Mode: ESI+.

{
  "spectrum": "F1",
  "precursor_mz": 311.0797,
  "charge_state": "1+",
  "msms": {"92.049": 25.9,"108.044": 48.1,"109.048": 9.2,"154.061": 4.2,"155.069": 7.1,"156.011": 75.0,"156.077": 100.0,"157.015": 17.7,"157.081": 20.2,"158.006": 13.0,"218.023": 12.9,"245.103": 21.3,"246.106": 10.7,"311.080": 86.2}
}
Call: Composition C12H15N4O4S+; not identified further. Likely class: Benzene and substituted derivatives. (p = 1.00). Elutes at 3.0 min.
Fragment ions: 311.080: C12H15N4O4S+ precursor; 245.103: C12H13N4O2+; 218.023: C6H8N3O4S+; 156.077: C6H10N3O2+; 156.011: C6H6NO2S+; 154.061: C6H8N3O2+; 108.044: C6H6NO+; 92.049: C6H6N+

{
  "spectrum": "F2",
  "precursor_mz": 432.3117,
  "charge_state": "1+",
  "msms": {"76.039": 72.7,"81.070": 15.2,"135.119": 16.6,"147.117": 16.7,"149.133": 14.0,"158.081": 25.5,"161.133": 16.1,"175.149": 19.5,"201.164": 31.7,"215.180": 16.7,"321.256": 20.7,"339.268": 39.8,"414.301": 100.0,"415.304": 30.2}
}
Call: Composition C26H42NO4+; not identified further. Likely class: Steroids and steroid derivatives. (p = 1.00). Elutes at 3.9 min.
Fragment ions: 414.301: C26H40NO3+; 339.268: C24H35O+; 321.256: C24H33+; 215.180: C16H23+; 201.164: C15H21+; 175.149: C13H19+; 161.133: C12H17+; 158.081: C7H12NO3+; 149.133: C11H17+; 147.117: C11H15+; 81.070: C6H9+; 76.039: C2H6NO2+

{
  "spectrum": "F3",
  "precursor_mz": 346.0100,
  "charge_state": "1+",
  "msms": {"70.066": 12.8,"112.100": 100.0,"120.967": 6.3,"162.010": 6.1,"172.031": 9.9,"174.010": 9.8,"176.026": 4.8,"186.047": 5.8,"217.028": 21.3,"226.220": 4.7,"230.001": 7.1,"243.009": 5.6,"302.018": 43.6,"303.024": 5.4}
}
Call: Unassigned. Elutes at 4.1 min.

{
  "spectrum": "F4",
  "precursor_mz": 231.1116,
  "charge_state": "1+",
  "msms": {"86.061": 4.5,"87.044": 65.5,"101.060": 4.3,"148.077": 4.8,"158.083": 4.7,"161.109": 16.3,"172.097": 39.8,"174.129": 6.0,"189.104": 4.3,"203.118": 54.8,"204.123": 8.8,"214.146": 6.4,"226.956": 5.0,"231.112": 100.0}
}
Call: Composition C13H15N2O2+; not identified further. (p = 0.96). Elutes at 4.3 min.
Fragment ions: 231.112: C13H15N2O2+ precursor; 203.118: C12H15N2O+; 101.060: C5H9O2+; 87.044: C4H7O2+; 86.061: C4H8NO+

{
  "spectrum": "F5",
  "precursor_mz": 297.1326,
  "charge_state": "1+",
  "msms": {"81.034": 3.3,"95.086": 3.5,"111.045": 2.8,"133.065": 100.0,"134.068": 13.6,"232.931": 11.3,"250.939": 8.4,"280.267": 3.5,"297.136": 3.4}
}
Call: Likely formula C15H20O6 ([M+H]+, ion C15H21O6+). (p = 0.91). Elutes at 4.5 min.
Fragment ions: 297.136: C15H21O6+ precursor; 133.065: C9H9O+

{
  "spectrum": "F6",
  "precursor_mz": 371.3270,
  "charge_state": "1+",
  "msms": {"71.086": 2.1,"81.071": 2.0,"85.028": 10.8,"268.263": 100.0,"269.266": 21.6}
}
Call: Composition C21H43N2O3+; not identified further. Likely class: Carboxylic acids and derivatives. (p = 1.00). Elutes at 4.8 min.
Fragment ions: 268.263: C17H34NO+; 85.028: C4H5O2+

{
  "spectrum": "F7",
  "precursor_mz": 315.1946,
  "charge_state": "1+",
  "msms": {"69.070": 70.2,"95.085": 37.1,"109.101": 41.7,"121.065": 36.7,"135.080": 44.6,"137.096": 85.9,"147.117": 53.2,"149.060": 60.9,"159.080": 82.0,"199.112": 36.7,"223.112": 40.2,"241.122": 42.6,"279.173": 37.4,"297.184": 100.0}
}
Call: C20H26O3, [M+H]+: 4-Oxoretinoic acid or an isomer (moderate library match). CC(C=CC1=C(C)C(=O)CCC1(C)C)=CC=CC(C)=CC(=O)O. Elutes at 4.9 min.
Fragment ions: 297.184: C20H25O2+; 279.173: C20H23O+; 241.122: C16H17O2+; 199.112: C14H15O+; 159.080: C11H11O+; 147.117: C11H15+; 137.096: C9H13O+; 135.080: C9H11O+; 121.065: C8H9O+; 109.101: C8H13+; 95.085: C7H11+; 69.070: C5H9+

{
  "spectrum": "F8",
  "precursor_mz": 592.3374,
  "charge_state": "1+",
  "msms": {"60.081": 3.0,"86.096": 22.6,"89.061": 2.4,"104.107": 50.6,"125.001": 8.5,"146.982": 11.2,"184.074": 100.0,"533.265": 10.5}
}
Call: Composition C30H52NNaO7P+; not identified further. Likely class: Glycerophospholipids. Another ion of the same compound would help confirm this. (p = 0.97). Elutes at 5.1 min.
Fragment ions: 533.265: C27H43NaO7P+; 146.982: C2H5NaO4P+; 104.107: C5H14NO+; 86.096: C5H12N+

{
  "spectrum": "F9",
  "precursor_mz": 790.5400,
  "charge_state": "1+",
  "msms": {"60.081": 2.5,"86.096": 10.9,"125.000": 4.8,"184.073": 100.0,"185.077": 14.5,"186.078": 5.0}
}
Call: Composition C45H77NO8P+; not identified further. Likely class: Glycerophospholipids. (p = 1.00). Elutes at 5.3 min.
Fragment ions: 184.073: C5H15NO4P+; 125.000: C2H6O4P+; 86.096: C5H12N+

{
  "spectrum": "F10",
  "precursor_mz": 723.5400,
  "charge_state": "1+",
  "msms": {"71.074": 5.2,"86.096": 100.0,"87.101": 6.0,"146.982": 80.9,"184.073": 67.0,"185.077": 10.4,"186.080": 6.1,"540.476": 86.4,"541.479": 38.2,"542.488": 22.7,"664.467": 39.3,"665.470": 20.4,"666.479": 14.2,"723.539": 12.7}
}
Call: Likely formula C39H77N2O6P ([M+Na]+, ion C39H77N2NaO6P+). Likely class: Sphingolipids. (p = 0.94). Elutes at 5.5 min.
Fragment ions: 723.539: C39H77N2NaO6P+ precursor; 666.479: C36H70NNaO6P+; 664.467: C36H68NNaO6P+; 146.982: C2H5NaO4P+; 86.096: C5H12N+

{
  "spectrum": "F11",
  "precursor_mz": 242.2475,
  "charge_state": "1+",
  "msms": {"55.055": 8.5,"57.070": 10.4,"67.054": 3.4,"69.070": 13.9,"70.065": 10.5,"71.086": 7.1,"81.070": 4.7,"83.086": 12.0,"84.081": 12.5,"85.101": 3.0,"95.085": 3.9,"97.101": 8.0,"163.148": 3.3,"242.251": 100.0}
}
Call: [M+H]+ of C15H31NO; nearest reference CCCCCCCCCCCCCC(=O)CN, or a close isomer. The spectrum does not place double bonds or branches. Elutes at 5.7 min.
Fragment ions: 97.101: C7H13+; 95.085: C7H11+; 83.086: C6H11+; 81.070: C6H9+; 71.086: C5H11+; 70.065: C4H8N+; 69.070: C5H9+; 67.054: C5H7+; 57.070: C4H9+; 55.055: C4H7+

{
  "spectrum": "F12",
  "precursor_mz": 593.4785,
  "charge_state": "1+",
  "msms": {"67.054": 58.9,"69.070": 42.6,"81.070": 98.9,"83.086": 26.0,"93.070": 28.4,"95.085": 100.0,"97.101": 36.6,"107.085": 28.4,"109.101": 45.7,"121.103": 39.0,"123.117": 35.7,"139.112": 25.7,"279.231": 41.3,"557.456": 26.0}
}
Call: Composition C36H65O6+; not identified further. Likely class: Fatty Acyls. (p = 0.99). Elutes at 5.7 min.
Fragment ions: 557.456: C36H61O4+; 279.231: C18H31O2+; 139.112: C9H15O+; 123.117: C9H15+; 109.101: C8H13+; 107.085: C8H11+; 97.101: C7H13+; 95.085: C7H11+; 93.070: C7H9+; 83.086: C6H11+; 81.070: C6H9+; 69.070: C5H9+; 67.054: C5H7+

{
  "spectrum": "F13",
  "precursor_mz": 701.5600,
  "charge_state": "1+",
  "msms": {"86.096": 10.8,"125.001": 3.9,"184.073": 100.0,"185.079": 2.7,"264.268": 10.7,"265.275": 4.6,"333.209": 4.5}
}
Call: Lipid: SM 34:2;O2 (C39H77N2O6P, [M+H]+). Elutes at 6.4 min.
Fragment ions: 264.268: C18H34N+; 184.073: C5H15NO4P+; 86.096: C5H12N+

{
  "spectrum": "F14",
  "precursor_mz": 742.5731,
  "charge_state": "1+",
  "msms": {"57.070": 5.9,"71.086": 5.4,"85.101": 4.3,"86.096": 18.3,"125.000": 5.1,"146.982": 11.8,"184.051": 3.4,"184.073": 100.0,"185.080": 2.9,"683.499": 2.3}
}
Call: Likely formula C42H80NO7P ([M+H]+, ion C42H81NO7P+). Likely class: Glycerophospholipids. (p = 0.98). Elutes at 6.8 min.
Fragment ions: 184.073: C5H15NO4P+; 125.000: C2H6O4P+; 86.096: C5H12N+; 85.101: C6H13+; 71.086: C5H11+; 57.070: C4H9+

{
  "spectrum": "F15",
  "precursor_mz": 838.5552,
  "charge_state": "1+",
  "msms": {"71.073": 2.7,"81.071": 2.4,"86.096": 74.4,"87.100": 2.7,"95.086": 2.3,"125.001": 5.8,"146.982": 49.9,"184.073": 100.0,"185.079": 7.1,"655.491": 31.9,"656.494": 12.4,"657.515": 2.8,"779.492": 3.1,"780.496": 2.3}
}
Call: Composition C46H81NO10P+; not identified further. Likely class: Glycerophospholipids. (p = 0.97). Elutes at 6.9 min.
Fragment ions: 184.073: C5H15NO4P+; 86.096: C5H12N+

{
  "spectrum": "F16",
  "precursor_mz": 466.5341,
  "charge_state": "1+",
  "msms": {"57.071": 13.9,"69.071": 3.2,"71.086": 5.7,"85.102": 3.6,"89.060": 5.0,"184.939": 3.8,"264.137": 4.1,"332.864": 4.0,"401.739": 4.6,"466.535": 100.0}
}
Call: Composition C32H68N+; not identified further. Likely class: Organonitrogen compounds. (p = 0.95). Elutes at 6.9 min.
Fragment ions: 466.535: C32H68N+ precursor; 85.102: C6H13+; 71.086: C5H11+; 69.071: C5H9+; 57.071: C4H9+

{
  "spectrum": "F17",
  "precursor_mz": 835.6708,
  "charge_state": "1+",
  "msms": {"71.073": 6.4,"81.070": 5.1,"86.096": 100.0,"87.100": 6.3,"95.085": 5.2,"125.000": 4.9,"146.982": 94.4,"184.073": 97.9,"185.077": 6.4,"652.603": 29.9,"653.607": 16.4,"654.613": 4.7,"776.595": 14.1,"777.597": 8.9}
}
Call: Composition C47H93N2NaO6P+; not identified further. Likely class: Sphingolipids. (p = 0.98). Elutes at 7.7 min.
Fragment ions: 776.595: C44H84NNaO6P+; 146.982: C2H5NaO4P+; 95.085: C7H11+; 86.096: C5H12N+; 81.070: C6H9+

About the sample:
Organism: Homo sapiens
Mass spectrometer: Q Exactive
Preparation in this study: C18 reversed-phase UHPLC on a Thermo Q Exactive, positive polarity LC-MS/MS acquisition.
Material: blood plasma
Method: C18 RP-UHPLC, positive mode, Q Exactive
Study: ONR HumanStudy
